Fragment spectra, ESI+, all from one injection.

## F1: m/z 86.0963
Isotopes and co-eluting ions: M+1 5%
41.0385 16 C3H5+
42.0336 2
43.0541 16 C3H7+
44.0494 50 C2H6N+
57.0572 3
58.0650 2 C3H8N+
69.0334 3
69.0698 19 C5H9+
86.0963 100 C5H12N+ (precursor)
-> Composition C5H12N+; not identified further. May be an in-source fragment. It comes off at 0.0 min. CE 50.

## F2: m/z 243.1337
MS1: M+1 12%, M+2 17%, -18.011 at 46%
70.0650 44 C4H8N+
84.0445 31 C4H6NO+
84.0807 54 C5H10N+
86.0963 27 C5H12N+
98.0599 81 C5H8NO+
98.0961 100 C6H12N+
126.0549 19 C6H8NO2+
197.1280 15 C10H17N2O2+
226.1607 13
232.0504 13
-> Composition C11H19N2O4+; not identified further. It comes off at 0.1 min. CE 50.

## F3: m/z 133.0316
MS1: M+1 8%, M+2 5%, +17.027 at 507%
44.9793 34 CHS+
57.0336 8 C3H5O+
58.0368 6
58.9950 13 C2H3S+
61.0106 81 C2H5S+
75.0266 8 C3H7S+
79.8904 6
85.0285 13 C4H5O2+
86.0967 6
87.0262 100 C4H7S+
87.0999 27
105.0369 7 C4H9OS+
133.0318 32 C5H9O2S+ (precursor)
-> Composition C5H9O2S+; not identified further. It comes off at 0.1 min. CE 50.

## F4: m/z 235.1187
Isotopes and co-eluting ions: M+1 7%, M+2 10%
70.0651 38 C4H8N+
79.0053 8
82.0527 16
110.0712 100 C5H8N3+
162.1021 16 C9H12N3+
199.7877 10
205.8658 8
235.1189 73 C11H15N4O2+ (precursor)
-> Composition C11H15N4O2+; not identified further. It comes off at 0.1 min. CE 50.

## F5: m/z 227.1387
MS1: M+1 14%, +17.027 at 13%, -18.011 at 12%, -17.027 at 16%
58.0650 50 C3H8N+
68.0494 81 C4H6N+
70.0651 68 C4H8N+
82.0649 81 C5H8N+
86.0966 56 C5H12N+
113.0707 42 C5H9N2O+
124.1117 47 C8H14N+
153.1395 46 C9H17N2+
181.1340 100 C10H17N2O+
210.1322 48
227.1384 53 C11H19N2O3+ (precursor)
-> Ion C11H19N2O3+, likely [M+H]+ of C11H18N2O3; structure open. It comes off at 0.1 min. CE 50.
Structure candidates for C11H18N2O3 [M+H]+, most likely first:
0.12 cyclo(L-Leu-L-4-Hyp), CC(C)CC1NC(=O)C2CC(O)CN2C1=O
0.10 CC(C)CC1NC(=O)C2C(O)CCN2C1=O
0.07 CCC(C)C1NC(=O)C2C(O)CCN2C1=O
0.04 CCC(C)C1NC(=O)C2CCC(O)N2C1=O
0.04 Staphyloamide A, CCC(C)C1NC(=O)C2(O)CCCN2C1=O
0.63 other

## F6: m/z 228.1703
70.0651 27 C4H8N+
72.0809 41 C4H10N+
84.0807 93 C5H10N+
99.0551 21 C4H7N2O+
99.0921 43 C5H11N2+
112.0763 30 C6H10NO+
127.0870 43 C6H11N2O+
130.0677 23
173.9033 21
183.1133 38 C9H15N2O2+
183.1501 35
211.1449 100 C11H19N2O2+
228.1719 25 C11H22N3O2+ (precursor)
-> Composition C11H22N3O2+; not identified further. It comes off at 0.1 min. CE 50.

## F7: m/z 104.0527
45.0336 7
48.9323 4
48.9350 5
56.0494 100 C3H6N+
57.0338 5
58.0652 13 C3H8N+
60.0806 5 C3H10N+
61.0106 67 C2H5S+
61.9268 5
78.0474 4
87.0446 5
-> Ion C4H10NS+, likely [M+H]+ of C4H9NS; structure open. It comes off at 0.1 min. CE 50.
Structure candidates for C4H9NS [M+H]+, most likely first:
0.17 CSCCC=N (in silico)
0.10 1-(methylsulfanylmethyl)aziridine, CSCN1CC1
0.05 N-(methylsulfanylmethyl)ethenamine, C=CNCSC
0.68 other

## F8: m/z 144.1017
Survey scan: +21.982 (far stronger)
43.9592 11
55.0543 10 C4H7+
70.0651 46 C4H8N+
98.0601 49 C5H8NO+
98.0963 100 C6H12N+
144.1021 21 C7H14NO2+ (precursor)
-> Composition C7H14NO2+; not identified further. It comes off at 0.1 min. CE 50.

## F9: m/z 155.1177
70.0653 80 C4H8N+
86.0967 77 C5H12N+
155.1179 100 C8H15N2O+ (precursor)
-> Composition C8H15N2O+; not identified further. It comes off at 0.1 min. CE 50.

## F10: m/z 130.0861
56.0495 8 C3H6N+
57.0699 3
84.0443 92 C4H6NO+
84.0806 100 C5H10N+
130.0862 28 C6H12NO2+ (precursor)
-> Ion C6H12NO2+, likely [M+H]+ of C6H11NO2; structure open. It comes off at 0.1 min. CE 50.
Structure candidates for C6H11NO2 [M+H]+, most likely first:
0.35 Pipecolic acid, O=C(O)C1CCCCN1
0.65 other

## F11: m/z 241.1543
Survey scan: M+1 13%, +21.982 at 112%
70.0649 73 C4H8N+
72.0808 100 C4H10N+
82.0651 52 C5H8N+
84.0807 28 C5H10N+
86.0964 73 C5H12N+
217.0752 31
-> Composition C12H21N2O3+; not identified further. It comes off at 0.2 min. CE 50.

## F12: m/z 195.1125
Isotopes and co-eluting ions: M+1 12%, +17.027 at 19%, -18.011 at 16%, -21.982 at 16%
45.0335 25 C2H5O+
46.9347 19
70.0648 100 C4H8N+
72.0802 28 C4H10N+
98.0603 70 C5H8NO+
146.0391 19
182.0019 20
195.1129 76 C10H15N2O2+ (precursor)
-> Composition C10H15N2O2+; not identified further. It comes off at 0.2 min. CE 50.

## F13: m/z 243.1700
70.0649 36 C4H8N+
74.0313 11
76.8835 10
84.0443 15 C4H6NO+
84.0808 45 C5H10N+
86.0965 33 C5H12N+
98.0600 55 C5H8NO+
98.0964 100 C6H12N+
126.0552 12 C6H8NO2+
170.1759 11
-> Composition C12H23N2O3+; not identified further. It comes off at 0.2 min. CE 50.

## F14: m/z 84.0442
41.0385 13 C3H5+
42.0339 12 C2H4N+
42.9403 9
56.0494 87 C3H6N+
84.0443 100 C4H6NO+ (precursor)
-> Composition C4H6NO+; not identified further. It comes off at 0.2 min. CE 50.

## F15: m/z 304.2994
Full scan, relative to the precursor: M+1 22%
58.0650 36 C3H8N+
65.0388 2
91.0541 100 C7H7+
212.2375 19 C14H30N+
304.2997 34 C21H38N+ (precursor)
-> [M]+ of C21H38N: Benzododecinium, CCCCCCCCCCCC[N+](C)(C)Cc1ccccc1, or an isomer much like it. Likely class: Benzene and substituted derivatives. It comes off at 0.2 min. CE 50.
Structure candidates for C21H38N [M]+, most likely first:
0.97 Benzododecinium, CCCCCCCCCCCC[N+](C)(C)Cc1ccccc1
0.03 other

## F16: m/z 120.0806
42.0336 1
56.0494 25 C3H6N+
57.0333 2
74.0599 30
77.0385 2
84.0441 1
91.0541 6 C7H7+
93.0697 9 C7H9+
95.0490 2
102.0547 8
103.0540 46 C8H7+
105.0445 3
118.0645 2
120.0806 100 C8H10N+ (precursor)
-> Composition C8H10N+; not identified further. May be an in-source fragment. It comes off at 0.2 min. CE 50.

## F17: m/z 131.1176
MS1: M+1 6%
46.0287 38 CH4NO+
58.0286 24 C2H4NO+
63.0052 13
69.0698 57 C5H9+
72.0807 17 C4H10N+
85.0476 16
85.0844 29
86.0963 100 C5H12N+
103.0541 33
114.0916 36 C6H12NO+
131.1176 25 C6H15N2O+ (precursor)
-> Ion C6H15N2O+, likely [M+H]+ of C6H14N2O; structure open. It comes off at 0.2 min. CE 50.
Structure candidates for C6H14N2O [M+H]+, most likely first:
0.45 N-(5-aminopentyl)formamide, NCCCCCNC=O
0.55 other

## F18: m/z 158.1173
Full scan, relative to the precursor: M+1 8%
54.0340 12 C3H4N+
56.0495 46 C3H6N+
58.9095 12
69.0698 12 C5H9+
70.0652 15 C4H8N+
84.0446 17 C4H6NO+
94.0750 14
112.0757 19 C6H10NO+
112.1122 100 C7H14N+
114.1320 12
119.0266 12
158.1172 30 C8H16NO2+ (precursor)
-> Ion C8H16NO2+, likely [M+H]+ of C8H15NO2; structure open. It comes off at 0.2 min. CE 50.
Structure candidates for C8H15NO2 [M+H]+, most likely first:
0.14 2-(ethenylamino)-4-methylpentanoic acid, C=CNC(CC(C)C)C(=O)O
0.09 2-methyl-4-(2-methylpropyl)-1,3-oxazolidin-5-one, CC(C)CC1NC(C)OC1=O
0.06 2-(pentylideneamino)propanoic acid, CCCCC=NC(C)C(=O)O
0.05 C=CNC(C(=O)O)C(C)CC (in silico)
0.66 other

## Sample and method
Mass spectrometer: Thermo Orbitrap Exploris 240
Run type: pooled QC
Sample: material: Bacterial cells
Study: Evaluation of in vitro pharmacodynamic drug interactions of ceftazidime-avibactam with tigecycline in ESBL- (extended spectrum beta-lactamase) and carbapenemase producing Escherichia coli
